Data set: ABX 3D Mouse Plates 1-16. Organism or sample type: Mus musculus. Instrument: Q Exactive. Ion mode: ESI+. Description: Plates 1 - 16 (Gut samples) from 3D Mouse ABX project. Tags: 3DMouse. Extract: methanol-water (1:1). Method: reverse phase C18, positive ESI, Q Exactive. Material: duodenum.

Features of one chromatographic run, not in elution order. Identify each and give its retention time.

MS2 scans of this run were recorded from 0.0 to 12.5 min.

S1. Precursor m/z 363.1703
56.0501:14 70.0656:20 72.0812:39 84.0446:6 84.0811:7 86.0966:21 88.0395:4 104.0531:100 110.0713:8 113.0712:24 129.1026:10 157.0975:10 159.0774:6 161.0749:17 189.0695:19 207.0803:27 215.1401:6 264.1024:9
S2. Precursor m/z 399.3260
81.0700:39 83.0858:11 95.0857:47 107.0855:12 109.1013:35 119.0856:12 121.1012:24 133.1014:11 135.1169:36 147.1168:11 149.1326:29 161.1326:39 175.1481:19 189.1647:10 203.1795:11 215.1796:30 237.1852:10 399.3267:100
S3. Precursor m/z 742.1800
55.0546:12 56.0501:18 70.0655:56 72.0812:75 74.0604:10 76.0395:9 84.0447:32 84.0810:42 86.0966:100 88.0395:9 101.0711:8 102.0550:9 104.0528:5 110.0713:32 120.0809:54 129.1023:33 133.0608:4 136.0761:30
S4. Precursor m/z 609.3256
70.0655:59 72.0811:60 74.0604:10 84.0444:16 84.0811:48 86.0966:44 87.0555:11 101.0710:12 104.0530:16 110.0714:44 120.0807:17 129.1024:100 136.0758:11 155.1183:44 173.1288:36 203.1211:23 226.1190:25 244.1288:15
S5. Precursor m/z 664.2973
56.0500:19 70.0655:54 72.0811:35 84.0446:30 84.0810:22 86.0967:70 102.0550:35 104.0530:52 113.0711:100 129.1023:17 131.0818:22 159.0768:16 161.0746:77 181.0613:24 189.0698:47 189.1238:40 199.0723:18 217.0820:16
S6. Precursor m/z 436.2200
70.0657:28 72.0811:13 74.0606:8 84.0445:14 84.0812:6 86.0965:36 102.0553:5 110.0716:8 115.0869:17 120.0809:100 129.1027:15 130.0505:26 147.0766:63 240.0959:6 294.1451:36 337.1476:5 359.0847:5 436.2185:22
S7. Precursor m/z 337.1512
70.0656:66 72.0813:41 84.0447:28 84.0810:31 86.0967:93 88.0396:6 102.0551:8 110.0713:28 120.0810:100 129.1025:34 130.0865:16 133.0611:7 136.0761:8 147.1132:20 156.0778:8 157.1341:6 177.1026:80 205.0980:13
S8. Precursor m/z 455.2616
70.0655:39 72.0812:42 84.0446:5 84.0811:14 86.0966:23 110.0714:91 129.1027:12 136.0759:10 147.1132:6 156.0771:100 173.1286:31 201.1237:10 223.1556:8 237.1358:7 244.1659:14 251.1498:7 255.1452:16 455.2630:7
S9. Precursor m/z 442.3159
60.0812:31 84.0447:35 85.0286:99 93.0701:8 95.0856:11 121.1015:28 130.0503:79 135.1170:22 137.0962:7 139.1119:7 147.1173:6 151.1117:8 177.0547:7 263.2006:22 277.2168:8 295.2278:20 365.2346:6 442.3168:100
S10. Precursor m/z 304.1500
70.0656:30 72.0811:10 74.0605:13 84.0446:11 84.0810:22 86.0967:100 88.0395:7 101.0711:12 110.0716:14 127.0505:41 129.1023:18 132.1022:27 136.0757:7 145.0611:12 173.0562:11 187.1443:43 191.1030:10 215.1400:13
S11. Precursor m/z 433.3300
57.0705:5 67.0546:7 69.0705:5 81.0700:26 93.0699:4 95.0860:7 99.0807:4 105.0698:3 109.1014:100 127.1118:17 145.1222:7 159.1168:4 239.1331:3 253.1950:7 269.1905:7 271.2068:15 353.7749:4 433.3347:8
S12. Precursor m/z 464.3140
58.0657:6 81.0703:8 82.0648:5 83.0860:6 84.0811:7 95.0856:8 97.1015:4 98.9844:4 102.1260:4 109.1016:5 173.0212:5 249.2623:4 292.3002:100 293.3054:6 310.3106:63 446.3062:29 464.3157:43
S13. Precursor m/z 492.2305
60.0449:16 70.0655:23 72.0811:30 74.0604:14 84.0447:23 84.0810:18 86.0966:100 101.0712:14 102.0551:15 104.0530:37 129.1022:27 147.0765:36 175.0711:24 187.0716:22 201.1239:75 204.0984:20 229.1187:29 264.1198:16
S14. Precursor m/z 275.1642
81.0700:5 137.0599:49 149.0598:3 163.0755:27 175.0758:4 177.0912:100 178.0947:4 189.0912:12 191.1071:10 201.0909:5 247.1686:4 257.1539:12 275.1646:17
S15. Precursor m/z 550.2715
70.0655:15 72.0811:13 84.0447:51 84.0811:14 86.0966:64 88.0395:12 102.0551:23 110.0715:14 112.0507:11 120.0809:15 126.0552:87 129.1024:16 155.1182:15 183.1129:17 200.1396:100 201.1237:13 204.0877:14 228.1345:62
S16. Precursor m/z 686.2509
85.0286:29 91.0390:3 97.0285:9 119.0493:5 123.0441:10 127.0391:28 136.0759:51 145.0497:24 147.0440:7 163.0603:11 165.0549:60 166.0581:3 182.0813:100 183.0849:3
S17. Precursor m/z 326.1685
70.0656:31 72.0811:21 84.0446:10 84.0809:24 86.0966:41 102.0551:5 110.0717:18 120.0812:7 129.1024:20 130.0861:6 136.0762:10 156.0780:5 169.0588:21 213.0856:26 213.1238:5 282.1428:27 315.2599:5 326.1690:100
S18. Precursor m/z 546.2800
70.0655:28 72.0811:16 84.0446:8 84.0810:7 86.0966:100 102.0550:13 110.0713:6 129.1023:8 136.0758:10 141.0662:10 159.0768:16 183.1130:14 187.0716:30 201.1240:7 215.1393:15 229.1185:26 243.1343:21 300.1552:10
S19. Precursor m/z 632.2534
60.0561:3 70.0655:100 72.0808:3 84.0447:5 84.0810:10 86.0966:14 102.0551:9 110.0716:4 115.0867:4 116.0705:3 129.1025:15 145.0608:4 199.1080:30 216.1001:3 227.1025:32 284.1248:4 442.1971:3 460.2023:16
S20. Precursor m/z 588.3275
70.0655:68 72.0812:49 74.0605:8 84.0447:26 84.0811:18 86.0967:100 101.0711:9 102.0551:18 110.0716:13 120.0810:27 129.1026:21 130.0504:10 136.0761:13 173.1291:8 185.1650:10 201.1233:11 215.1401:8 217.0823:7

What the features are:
S1 (363.1703): Ion C14H27N4O5S+, likely [M+H]+ of C14H26N4O5S; structure open. Class: Polypeptides. RT 0.6 min.
Chance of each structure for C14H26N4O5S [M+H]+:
  CSCCC(NC(=O)CNC(=O)C(N)C(C)C)C(=O)NCC(=O)O (in silico) (0.11)
  other (0.89)
S2 (399.3260): Ion C27H43O2+, likely [M+H-2H2O]+ of C27H46O4; structure open. Class: Steroids and steroid derivatives. RT 5.7 min.
Chance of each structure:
  3beta,7beta-Dihydroxy-5beta-cholestan-26-oic acid, CC(CCCC(C)C1CCC2C3C(O)CC4CC(O)CCC4(C)C3CCC12C)C(=O)O as [M+H-2H2O]+ (0.10)
  3-hydroxy-5-cholestenoic acid, CC(CCCC(C)C1CCC2C3CC=C4CC(O)CCC4(C)C3CCC12C)C(=O)O as [M+H-H2O]+ (0.10)
  other (0.80)
S3 (742.1800): Level 4: C23H39N3O22S | [M+H]+. RT 5.4 min.
S4 (609.3256): The ion is C28H45N6O9+. RT 2.4 min.
S5 (664.2973): Ion C26H46N7O11S+, likely [M+H]+ of C26H45N7O11S; structure open. RT 2.5 min.
S6 (436.2200): Ion C20H30N5O6+, likely [M+H]+ of C20H29N5O6; structure open. Class: Polypeptides. RT 0.8 min.
Chance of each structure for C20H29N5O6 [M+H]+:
  CC(N)C(=O)NC(C)C(=O)NC(Cc1ccccc1)C(=O)NC(CCC(N)=O)C(=O)O (in silico) (0.20)
  other (0.80)
S7 (337.1512): Ion C15H21N4O5+, likely [M+H]+ of C15H20N4O5; structure open. Class: Polypeptides. RT 0.7 min.
Chance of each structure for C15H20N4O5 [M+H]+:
  NCC(=O)NC(Cc1ccccc1)C(=O)NCC(=O)NCC(=O)O (0.51)
  other (0.49)
S8 (455.2616): Ion C20H35N6O6+, likely [M+H]+ of C20H34N6O6; structure open. Class: Polypeptides. RT 0.5 min.
Chance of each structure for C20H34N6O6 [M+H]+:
  CC(C)CC(NC(=O)C(N)CO)C(=O)NC(C(=O)NC(Cc1cnc[nH]1)C(=O)O)C(C)C (in silico) (0.08)
  CCC(C)C(NC(=O)C(N)CO)C(=O)NC(C(=O)NC(Cc1cnc[nH]1)C(=O)O)C(C)C (in silico) (0.05)
  other (0.87)
S9 (442.3159): CAR 17:2;O2, C24H43NO6, [M+H]+; acylcarnitine by its class-specific fragments. RT 4.9 min.
S10 (304.1500): Ion C12H22N3O6+, likely [M+H]+ of C12H21N3O6; structure open. RT 0.6 min.
Chance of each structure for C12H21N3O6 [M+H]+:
  Gly-Asp-Ile, CCC(C)C(NC(=O)C(CC(=O)O)NC(=O)CN)C(=O)O (0.11)
  other (0.89)
S11 (433.3300): The ion is C27H45O4+. Class: Steroids and steroid derivatives. RT 5.0 min.
Chance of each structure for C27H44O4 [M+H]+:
  C=C1CCC(O)CC1=CC=C1CCCC2(C)C1CCC2(O)C(C)(O)CCC(O)C(C)C (0.06)
  C=C1CCC(O)CC1=CC=C1CCCC2(C)C1CCC2(O)C(C)(O)CC(O)CC(C)C (0.06)
  C=C1C(=CC=C2CCCC3(C)C2CCC3C(C)C(O)CCC(C)(C)O)CC(O)CC1O (0.04)
  C=C1CCC(O)CC1=CC=C1CCCC2(C)C1CCC2(O)C(C)(O)CCCC(C)(C)O (0.03)
  other (0.81)
S12 (464.3140): Level 3: related to LPE O-16:1, with +C2H2 (+26.0157 Da). 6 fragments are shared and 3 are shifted. So [M+H]+ of C23H46NO6P. Reads as C2H2 more (two carbons and a double bond). The scaffold is a hypothesis. RT 6.6 min.
S13 (492.2305): Ion C19H34N5O10+, likely [M+H]+ of C19H33N5O10; structure open. Class: Polypeptides. RT 0.6 min.
Chance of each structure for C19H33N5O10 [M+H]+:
  CC(C)CC(NC(=O)C(N)CC(=O)O)C(=O)NC(CO)C(=O)NC(CO)C(=O)NC(C)C(=O)O (in silico) (0.14)
  other (0.86)
S14 (275.1642): Peaks explained: 257.1539 C17H21O2+, 177.0912 C11H13O2+, 163.0755 C10H11O2+, 137.0599 C8H9O2+. The ion is C17H23O3+. RT 4.1 min.
S15 (550.2715): Ion C22H40N5O11+, likely [M+H]+ of C22H39N5O11; structure open. RT 0.5 min.
Chance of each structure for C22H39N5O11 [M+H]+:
  CCC(C)C(NC(=O)C(N)CC(=O)NC1OC(CO)C(O)C(O)C1NC(C)=O)C(=O)NC(C(=O)O)C(C)O (in silico) (0.08)
  CCC(C)C(NC(=O)C(N)CC(N)=O)C(=O)NC(C(=O)O)C(C)OC1OC(CO)C(O)C(O)C1NC(C)=O (in silico) (0.03)
  other (0.89)
S16 (686.2509): The ion is best explained as C27H44NO19+. RT 0.3 min.
S17 (326.1685): Ion C13H25N3NaO5+, likely [M+Na]+ of C13H25N3O5; structure open. RT 0.8 min.
S18 (546.2800): Ion C23H40N5O10+, likely [M+H]+ of C23H39N5O10; structure open. RT 2.6 min.
S19 (632.2534): Ion C24H38N7O13+, likely [M+H]+ of C24H37N7O13; structure open. Class: Polypeptides. RT 0.4 min.
Chance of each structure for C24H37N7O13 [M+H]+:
  CC(NC(=O)C(CO)NC(=O)CNC(=O)C(CCC(=O)O)NC(=O)C1CCCN1C(=O)C(CC(=O)O)NC(=O)CN)C(=O)O (in silico) (0.18)
  other (0.82)
S20 (588.3275): Assigned ions: 86.0967 C5H12N+, 70.0655 C4H8N+. The ion is C26H46N5O10+. RT 2.9 min.
